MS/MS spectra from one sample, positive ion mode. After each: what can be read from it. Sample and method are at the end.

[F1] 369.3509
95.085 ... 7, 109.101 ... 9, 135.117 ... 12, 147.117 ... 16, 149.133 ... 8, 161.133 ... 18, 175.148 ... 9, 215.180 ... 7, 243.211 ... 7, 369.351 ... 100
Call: Composition C27H45+; not identified further. Class: Steroids and steroid derivatives. tR 25.6 min.
Assigned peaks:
95.085 C7H11+
109.101 C8H13+
135.117 C10H15+
147.117 C11H15+
149.133 C11H17+
161.133 C12H17+
175.148 C13H19+
215.180 C16H23+
243.211 C18H27+
369.351 C27H45+ (precursor)

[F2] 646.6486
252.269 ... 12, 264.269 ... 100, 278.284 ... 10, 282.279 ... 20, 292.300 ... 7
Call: Fragments are those of a ceramide. Mass fits Cer 18:1;O2/25:0, C43H85NO3, as [M+H-H2O]+. tR 25.7 min.
Assigned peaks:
252.269 C17H34N+
264.269 C18H34N+
278.284 C19H36N+
282.279 C18H36NO+
292.300 C20H38N+

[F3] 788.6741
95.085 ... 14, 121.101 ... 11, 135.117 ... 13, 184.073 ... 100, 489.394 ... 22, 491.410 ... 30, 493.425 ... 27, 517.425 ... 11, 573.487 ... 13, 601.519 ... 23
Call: triacylglycerol; TG 46:4; C49H86O6; [M+NH4]+. tR 25.7 min.
Assigned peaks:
95.085 C7H11+
121.101 C9H13+
135.117 C10H15+
489.394 C31H53O4+
491.410 C31H55O4+
493.425 C31H57O4+
517.425 C33H57O4+
573.487 C37H65O4+
601.519 C39H69O4+

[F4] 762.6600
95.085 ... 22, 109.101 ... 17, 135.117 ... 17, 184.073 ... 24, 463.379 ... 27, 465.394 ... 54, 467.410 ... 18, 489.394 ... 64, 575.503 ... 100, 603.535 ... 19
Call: [M+NH4]+ of TG 44:3, C47H84O6 (rule-based lipid annotation). tR 25.7 min.
Assigned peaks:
95.085 C7H11+
109.101 C8H13+
135.117 C10H15+
463.379 C29H51O4+
465.394 C29H53O4+
467.410 C29H55O4+
489.394 C31H53O4+
575.503 C37H67O4+
603.535 C39H71O4+

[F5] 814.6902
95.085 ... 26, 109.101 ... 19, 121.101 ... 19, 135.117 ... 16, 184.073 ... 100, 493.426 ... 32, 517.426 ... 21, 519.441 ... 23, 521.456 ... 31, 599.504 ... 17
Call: [M+NH4]+ of TG 48:5, C51H88O6 (rule-based lipid annotation). tR 25.9 min.
Assigned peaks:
95.085 C7H11+
109.101 C8H13+
121.101 C9H13+
135.117 C10H15+
493.426 C31H57O4+
517.426 C33H57O4+
519.441 C33H59O4+
521.456 C33H61O4+
599.504 C39H67O4+

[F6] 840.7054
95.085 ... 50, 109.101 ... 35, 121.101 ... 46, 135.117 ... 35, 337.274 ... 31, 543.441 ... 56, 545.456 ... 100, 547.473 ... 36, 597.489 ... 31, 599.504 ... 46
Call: [M+NH4]+ of TG 50:6, C53H90O6 (rule-based lipid annotation). tR 25.9 min.
Assigned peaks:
95.085 C7H11+
109.101 C8H13+
121.101 C9H13+
135.117 C10H15+
337.274 C21H37O3+
543.441 C35H59O4+
545.456 C35H61O4+
547.473 C35H63O4+
597.489 C39H65O4+
599.504 C39H67O4+

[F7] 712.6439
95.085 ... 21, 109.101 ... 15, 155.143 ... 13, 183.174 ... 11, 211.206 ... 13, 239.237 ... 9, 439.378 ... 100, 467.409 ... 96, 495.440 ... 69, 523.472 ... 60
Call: [M+NH4]+ of TG 40:0, C43H82O6 (rule-based lipid annotation). tR 25.9 min.
Assigned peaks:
95.085 C7H11+
109.101 C8H13+
155.143 C10H19O+
183.174 C12H23O+
211.206 C14H27O+
239.237 C16H31O+
439.378 C27H51O4+
467.409 C29H55O4+
495.440 C31H59O4+
523.472 C33H63O4+

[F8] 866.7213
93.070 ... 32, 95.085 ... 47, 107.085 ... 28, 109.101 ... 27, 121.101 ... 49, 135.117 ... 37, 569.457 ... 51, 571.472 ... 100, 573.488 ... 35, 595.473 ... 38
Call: triacylglycerol; TG 52:7; C55H92O6; [M+NH4]+. tR 26.0 min.
Assigned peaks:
93.070 C7H9+
95.085 C7H11+
107.085 C8H11+
109.101 C8H13+
121.101 C9H13+
135.117 C10H15+
569.457 C37H61O4+
571.472 C37H63O4+
573.488 C37H65O4+
595.473 C39H63O4+

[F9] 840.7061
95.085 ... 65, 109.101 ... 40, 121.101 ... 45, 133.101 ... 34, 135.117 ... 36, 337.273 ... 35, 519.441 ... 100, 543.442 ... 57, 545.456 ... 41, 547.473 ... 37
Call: [M+NH4]+ of TG 50:6, C53H90O6 (rule-based lipid annotation). tR 26.0 min.
Assigned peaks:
95.085 C7H11+
109.101 C8H13+
121.101 C9H13+
133.101 C10H13+
135.117 C10H15+
337.273 C21H37O3+
519.441 C33H59O4+
543.442 C35H59O4+
545.456 C35H61O4+
547.473 C35H63O4+

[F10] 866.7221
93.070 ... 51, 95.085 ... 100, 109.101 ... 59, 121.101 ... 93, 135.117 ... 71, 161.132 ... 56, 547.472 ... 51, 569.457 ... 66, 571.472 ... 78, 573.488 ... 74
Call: [M+NH4]+ of TG 52:7, C55H92O6 (rule-based lipid annotation). tR 26.1 min.
Assigned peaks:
93.070 C7H9+
95.085 C7H11+
109.101 C8H13+
121.101 C9H13+
135.117 C10H15+
161.132 C12H17+
547.472 C35H63O4+
569.457 C37H61O4+
571.472 C37H63O4+
573.488 C37H65O4+

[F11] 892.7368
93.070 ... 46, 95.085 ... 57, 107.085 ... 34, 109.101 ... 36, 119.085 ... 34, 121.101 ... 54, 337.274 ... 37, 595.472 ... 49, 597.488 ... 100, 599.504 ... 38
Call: Lipid: TG 54:8 (C57H94O6, [M+NH4]+). tR 26.1 min.
Assigned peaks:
93.070 C7H9+
95.085 C7H11+
107.085 C8H11+
109.101 C8H13+
119.085 C9H11+
121.101 C9H13+
337.274 C21H37O3+
595.472 C39H63O4+
597.488 C39H65O4+
599.504 C39H67O4+

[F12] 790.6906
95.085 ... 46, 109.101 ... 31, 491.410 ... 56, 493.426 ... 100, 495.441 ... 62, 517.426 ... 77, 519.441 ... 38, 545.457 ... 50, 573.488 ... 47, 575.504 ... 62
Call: triacylglycerol; TG 46:3; C49H88O6; [M+NH4]+. tR 26.2 min.
Assigned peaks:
95.085 C7H11+
109.101 C8H13+
491.410 C31H55O4+
493.426 C31H57O4+
495.441 C31H59O4+
517.426 C33H57O4+
519.441 C33H59O4+
545.457 C35H61O4+
573.488 C37H65O4+
575.504 C37H67O4+

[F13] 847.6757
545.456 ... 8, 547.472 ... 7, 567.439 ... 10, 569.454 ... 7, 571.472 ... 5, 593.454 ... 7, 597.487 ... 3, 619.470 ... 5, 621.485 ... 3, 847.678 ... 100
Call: Ion C53H92NaO6+, likely [M+Na]+ of C53H92O6; structure open. Class: Glycerolipids. tR 26.3 min.
Assigned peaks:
545.456 C35H61O4+
547.472 C35H63O4+
569.454 C35H62NaO4+
571.472 C37H63O4+
597.487 C39H65O4+
619.470 C39H64NaO4+
847.678 C53H92NaO6+ (precursor)

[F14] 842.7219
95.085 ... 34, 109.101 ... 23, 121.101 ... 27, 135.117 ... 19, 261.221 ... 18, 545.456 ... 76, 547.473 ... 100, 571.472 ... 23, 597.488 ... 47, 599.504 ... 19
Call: triacylglycerol; TG 50:5; C53H92O6; [M+NH4]+. tR 26.4 min.
Assigned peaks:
95.085 C7H11+
109.101 C8H13+
121.101 C9H13+
135.117 C10H15+
261.221 C18H29O+
545.456 C35H61O4+
547.473 C35H63O4+
571.472 C37H63O4+
597.488 C39H65O4+
599.504 C39H67O4+

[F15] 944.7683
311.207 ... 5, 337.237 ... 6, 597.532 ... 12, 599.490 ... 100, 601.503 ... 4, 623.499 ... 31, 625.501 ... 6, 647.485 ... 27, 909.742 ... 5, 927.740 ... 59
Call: Composition C61H102NO6+; not identified further. tR 26.5 min.
Assigned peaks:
337.237 C20H33O4+
599.490 C38H65NO4+•
927.740 C61H99O6+ (loss of NH3)

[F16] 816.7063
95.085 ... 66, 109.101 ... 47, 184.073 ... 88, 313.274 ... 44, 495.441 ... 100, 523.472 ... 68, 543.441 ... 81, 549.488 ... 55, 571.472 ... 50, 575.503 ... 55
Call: [M+NH4]+ of TG 48:4, C51H90O6 (rule-based lipid annotation). tR 26.5 min.
Assigned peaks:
95.085 C7H11+
109.101 C8H13+
313.274 C19H37O3+
495.441 C31H59O4+
523.472 C33H63O4+
543.441 C35H59O4+
549.488 C35H65O4+
571.472 C37H63O4+
575.503 C37H67O4+

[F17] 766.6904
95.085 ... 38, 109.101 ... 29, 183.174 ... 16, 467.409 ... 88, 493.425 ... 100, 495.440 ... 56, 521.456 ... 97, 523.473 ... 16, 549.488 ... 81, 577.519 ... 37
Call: Level 3: TG 44:1 | C47H88O6 | [M+NH4]+. tR 26.6 min.
Assigned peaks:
95.085 C7H11+
109.101 C8H13+
183.174 C12H23O+
467.409 C29H55O4+
493.425 C31H57O4+
495.440 C31H59O4+
521.456 C33H61O4+
523.473 C33H63O4+
549.488 C35H65O4+
577.519 C37H69O4+

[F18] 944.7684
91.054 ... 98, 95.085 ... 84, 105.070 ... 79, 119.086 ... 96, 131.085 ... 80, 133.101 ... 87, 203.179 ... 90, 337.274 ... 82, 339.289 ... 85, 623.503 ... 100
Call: Level 3: TG 58:10 | C61H98O6 | [M+NH4]+. Only the total of carbons and double bonds is known. tR 26.6 min.
Assigned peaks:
91.054 C7H7+
95.085 C7H11+
105.070 C8H9+
119.086 C9H11+
131.085 C10H11+
133.101 C10H13+
203.179 C15H23+
337.274 C21H37O3+
339.289 C21H39O3+
623.503 C41H67O4+

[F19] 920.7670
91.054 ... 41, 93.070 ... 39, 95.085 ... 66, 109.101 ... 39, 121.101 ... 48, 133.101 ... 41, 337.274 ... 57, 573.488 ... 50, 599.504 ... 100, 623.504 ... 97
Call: Level 3: TG 56:8 | C59H98O6 | [M+NH4]+. tR 26.6 min.
Assigned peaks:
91.054 C7H7+
93.070 C7H9+
95.085 C7H11+
109.101 C8H13+
121.101 C9H13+
133.101 C10H13+
337.274 C21H37O3+
573.488 C37H65O4+
599.504 C39H67O4+
623.504 C41H67O4+

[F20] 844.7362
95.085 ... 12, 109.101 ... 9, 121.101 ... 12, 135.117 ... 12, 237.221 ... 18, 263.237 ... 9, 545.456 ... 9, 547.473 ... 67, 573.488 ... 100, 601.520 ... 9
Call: Level 3: TG 50:4 | C53H94O6 | [M+NH4]+. tR 26.7 min.
Assigned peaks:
95.085 C7H11+
109.101 C8H13+
121.101 C9H13+
135.117 C10H15+
237.221 C16H29O+
263.237 C18H31O+
545.456 C35H61O4+
547.473 C35H63O4+
573.488 C37H65O4+
601.520 C39H69O4+

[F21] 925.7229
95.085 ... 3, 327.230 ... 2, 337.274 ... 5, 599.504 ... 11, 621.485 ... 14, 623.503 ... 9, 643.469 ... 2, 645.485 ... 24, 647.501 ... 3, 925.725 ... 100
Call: Ion C59H98NaO6+, likely [M+Na]+ of C59H98O6; structure open. Class: Glycerolipids. tR 26.7 min.
Assigned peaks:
95.085 C7H11+
327.230 C20H32NaO2+
337.274 C21H37O3+
599.504 C39H67O4+
643.469 C41H64NaO4+
925.725 C59H98NaO6+ (precursor)

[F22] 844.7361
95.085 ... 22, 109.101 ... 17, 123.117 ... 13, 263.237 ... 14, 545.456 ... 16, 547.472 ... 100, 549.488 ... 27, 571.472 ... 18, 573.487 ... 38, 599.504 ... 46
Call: Level 3: TG 50:4 | C53H94O6 | [M+NH4]+. tR 26.8 min.
Assigned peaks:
95.085 C7H11+
109.101 C8H13+
123.117 C9H15+
263.237 C18H31O+
545.456 C35H61O4+
547.472 C35H63O4+
549.488 C35H65O4+
571.472 C37H63O4+
573.487 C37H65O4+
599.504 C39H67O4+

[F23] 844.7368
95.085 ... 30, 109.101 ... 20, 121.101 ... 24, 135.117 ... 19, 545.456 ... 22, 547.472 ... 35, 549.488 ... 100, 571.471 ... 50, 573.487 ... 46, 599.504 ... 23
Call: [M+NH4]+ of TG 50:4, C53H94O6 (rule-based lipid annotation). Sum composition; the individual chains are not resolved. tR 26.9 min.
Assigned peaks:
95.085 C7H11+
109.101 C8H13+
121.101 C9H13+
135.117 C10H15+
545.456 C35H61O4+
547.472 C35H63O4+
549.488 C35H65O4+
571.471 C37H63O4+
573.487 C37H65O4+
599.504 C39H67O4+

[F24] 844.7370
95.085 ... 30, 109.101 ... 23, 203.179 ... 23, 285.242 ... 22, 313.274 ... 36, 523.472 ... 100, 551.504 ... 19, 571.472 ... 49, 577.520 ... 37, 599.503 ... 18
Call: Lipid: TG 50:4 (C53H94O6, [M+NH4]+). tR 27.1 min.
Assigned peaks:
95.085 C7H11+
109.101 C8H13+
203.179 C15H23+
285.242 C17H33O3+
313.274 C19H37O3+
523.472 C33H63O4+
551.504 C35H67O4+
571.472 C37H63O4+
577.520 C37H69O4+
599.503 C39H67O4+

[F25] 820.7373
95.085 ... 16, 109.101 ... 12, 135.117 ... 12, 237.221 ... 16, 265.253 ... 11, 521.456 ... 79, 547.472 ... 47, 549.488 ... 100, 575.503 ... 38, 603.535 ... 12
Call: Lipid: TG 48:2 (C51H94O6, [M+NH4]+). Sum composition; the individual chains are not resolved. tR 27.1 min.
Assigned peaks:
95.085 C7H11+
109.101 C8H13+
135.117 C10H15+
237.221 C16H29O+
265.253 C18H33O+
521.456 C33H61O4+
547.472 C35H63O4+
549.488 C35H65O4+
575.503 C37H67O4+
603.535 C39H71O4+

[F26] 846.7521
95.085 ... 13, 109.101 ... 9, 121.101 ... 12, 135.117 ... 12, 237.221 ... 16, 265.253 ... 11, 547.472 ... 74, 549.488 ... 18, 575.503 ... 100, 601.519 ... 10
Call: [M+NH4]+ of TG 50:3, C53H96O6 (rule-based lipid annotation). tR 27.1 min.
Assigned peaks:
95.085 C7H11+
109.101 C8H13+
121.101 C9H13+
135.117 C10H15+
237.221 C16H29O+
265.253 C18H33O+
547.472 C35H63O4+
549.488 C35H65O4+
575.503 C37H67O4+
601.519 C39H69O4+

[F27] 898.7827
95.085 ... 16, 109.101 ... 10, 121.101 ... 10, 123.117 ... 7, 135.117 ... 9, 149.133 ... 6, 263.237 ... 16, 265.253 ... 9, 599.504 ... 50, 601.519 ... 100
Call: Lipid: TG 54:5 (C57H100O6, [M+NH4]+). tR 27.3 min.
Assigned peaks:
95.085 C7H11+
109.101 C8H13+
121.101 C9H13+
123.117 C9H15+
135.117 C10H15+
149.133 C11H17+
263.237 C18H31O+
265.253 C18H33O+
599.504 C39H67O4+
601.519 C39H69O4+

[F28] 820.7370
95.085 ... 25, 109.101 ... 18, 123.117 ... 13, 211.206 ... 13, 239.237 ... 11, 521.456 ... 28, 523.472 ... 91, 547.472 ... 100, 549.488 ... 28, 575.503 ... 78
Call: [M+NH4]+ of TG 48:2, C51H94O6 (rule-based lipid annotation). tR 27.3 min.
Assigned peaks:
95.085 C7H11+
109.101 C8H13+
123.117 C9H15+
211.206 C14H27O+
239.237 C16H31O+
521.456 C33H61O4+
523.472 C33H63O4+
547.472 C35H63O4+
549.488 C35H65O4+
575.503 C37H67O4+

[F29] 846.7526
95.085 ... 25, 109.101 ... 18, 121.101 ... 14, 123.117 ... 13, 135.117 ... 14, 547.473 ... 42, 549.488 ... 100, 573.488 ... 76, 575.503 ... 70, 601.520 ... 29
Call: triacylglycerol; TG 50:3; C53H96O6; [M+NH4]+. tR 27.3 min.
Assigned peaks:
95.085 C7H11+
109.101 C8H13+
121.101 C9H13+
123.117 C9H15+
135.117 C10H15+
547.473 C35H63O4+
549.488 C35H65O4+
573.488 C37H65O4+
575.503 C37H67O4+
601.520 C39H69O4+

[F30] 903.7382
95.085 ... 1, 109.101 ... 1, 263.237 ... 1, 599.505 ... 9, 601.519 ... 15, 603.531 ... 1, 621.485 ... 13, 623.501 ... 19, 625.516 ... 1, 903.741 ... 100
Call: Ion C57H100NaO6+, likely [M+Na]+ of C57H100O6; structure open. tR 27.3 min.
Assigned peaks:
95.085 C7H11+
109.101 C8H13+
263.237 C18H31O+
599.505 C39H67O4+
601.519 C39H69O4+
603.531 C37H72NaO4+
625.516 C39H70NaO4+
903.741 C57H100NaO6+ (precursor)

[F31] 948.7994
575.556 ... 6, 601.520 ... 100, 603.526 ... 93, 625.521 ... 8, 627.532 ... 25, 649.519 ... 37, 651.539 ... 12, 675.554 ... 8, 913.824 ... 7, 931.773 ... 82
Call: triacylglycerol; TG 58:8; C61H102O6; [M+NH4]+. Sum composition; the individual chains are not resolved. tR 27.3 min.
Assigned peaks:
575.556 C42H71+
601.520 C39H69O4+
625.521 C41H69O4+
627.532 C41H71O4+
649.519 C43H69O4+
675.554 C42H75O6+
931.773 C61H103O6+ (loss of NH3)

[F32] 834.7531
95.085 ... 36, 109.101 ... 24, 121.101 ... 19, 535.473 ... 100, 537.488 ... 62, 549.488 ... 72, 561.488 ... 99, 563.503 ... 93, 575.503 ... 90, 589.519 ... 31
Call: Level 3: TG 49:2 | C52H96O6 | [M+NH4]+. tR 27.4 min.
Assigned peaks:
95.085 C7H11+
109.101 C8H13+
121.101 C9H13+
535.473 C34H63O4+
537.488 C34H65O4+
549.488 C35H65O4+
561.488 C36H65O4+
563.503 C36H67O4+
575.503 C37H67O4+
589.519 C38H69O4+

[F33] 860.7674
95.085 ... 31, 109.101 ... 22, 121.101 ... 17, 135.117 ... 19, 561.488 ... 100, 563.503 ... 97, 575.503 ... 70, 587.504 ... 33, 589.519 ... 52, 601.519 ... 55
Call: [M+NH4]+ of TG 51:3, C54H98O6 (rule-based lipid annotation). tR 27.4 min.
Assigned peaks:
95.085 C7H11+
109.101 C8H13+
121.101 C9H13+
135.117 C10H15+
561.488 C36H65O4+
563.503 C36H67O4+
575.503 C37H67O4+
587.504 C38H67O4+
589.519 C38H69O4+
601.519 C39H69O4+

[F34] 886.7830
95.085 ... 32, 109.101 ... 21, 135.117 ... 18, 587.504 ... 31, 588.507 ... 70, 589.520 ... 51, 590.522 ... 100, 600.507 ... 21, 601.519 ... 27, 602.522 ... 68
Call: triacylglycerol; TG 53:4; C56H100O6; [M+NH4]+. tR 27.4 min.
Assigned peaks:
95.085 C7H11+
109.101 C8H13+
135.117 C10H15+
587.504 C38H67O4+
589.520 C38H69O4+
601.519 C39H69O4+

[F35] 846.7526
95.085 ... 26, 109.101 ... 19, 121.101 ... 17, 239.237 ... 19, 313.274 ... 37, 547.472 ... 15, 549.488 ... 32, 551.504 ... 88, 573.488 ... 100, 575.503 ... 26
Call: [M+NH4]+ of TG 50:3, C53H96O6 (rule-based lipid annotation). tR 27.5 min.
Assigned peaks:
95.085 C7H11+
109.101 C8H13+
121.101 C9H13+
239.237 C16H31O+
313.274 C19H37O3+
547.472 C35H63O4+
549.488 C35H65O4+
551.504 C35H67O4+
573.488 C37H65O4+
575.503 C37H67O4+

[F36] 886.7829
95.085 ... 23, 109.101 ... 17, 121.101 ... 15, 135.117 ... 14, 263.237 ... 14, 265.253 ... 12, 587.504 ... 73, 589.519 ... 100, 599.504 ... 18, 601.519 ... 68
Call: [M+NH4]+ of TG 53:4, C56H100O6 (rule-based lipid annotation). tR 27.5 min.
Assigned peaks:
95.085 C7H11+
109.101 C8H13+
121.101 C9H13+
135.117 C10H15+
263.237 C18H31O+
265.253 C18H33O+
587.504 C38H67O4+
589.519 C38H69O4+
599.504 C39H67O4+
601.519 C39H69O4+

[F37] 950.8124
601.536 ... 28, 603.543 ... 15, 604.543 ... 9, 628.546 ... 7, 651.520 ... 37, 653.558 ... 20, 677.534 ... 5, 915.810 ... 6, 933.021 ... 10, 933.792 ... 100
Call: Composition C61H108NO6+; not identified further. tR 27.5 min.
Assigned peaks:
601.536 C43H69O+
651.520 C42H69NO4+•
933.792 C61H105O6+ (loss of NH3)

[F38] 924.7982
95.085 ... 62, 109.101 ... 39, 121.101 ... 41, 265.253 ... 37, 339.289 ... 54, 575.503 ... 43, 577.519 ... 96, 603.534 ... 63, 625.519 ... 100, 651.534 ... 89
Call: Lipid: TG 56:6 (C59H102O6, [M+NH4]+). tR 27.5 min.
Assigned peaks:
95.085 C7H11+
109.101 C8H13+
121.101 C9H13+
265.253 C18H33O+
339.289 C21H39O3+
575.503 C37H67O4+
577.519 C37H69O4+
603.534 C39H71O4+
625.519 C41H69O4+
651.534 C43H71O4+

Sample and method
Mass spectrometer: LTQ Velos ETD
This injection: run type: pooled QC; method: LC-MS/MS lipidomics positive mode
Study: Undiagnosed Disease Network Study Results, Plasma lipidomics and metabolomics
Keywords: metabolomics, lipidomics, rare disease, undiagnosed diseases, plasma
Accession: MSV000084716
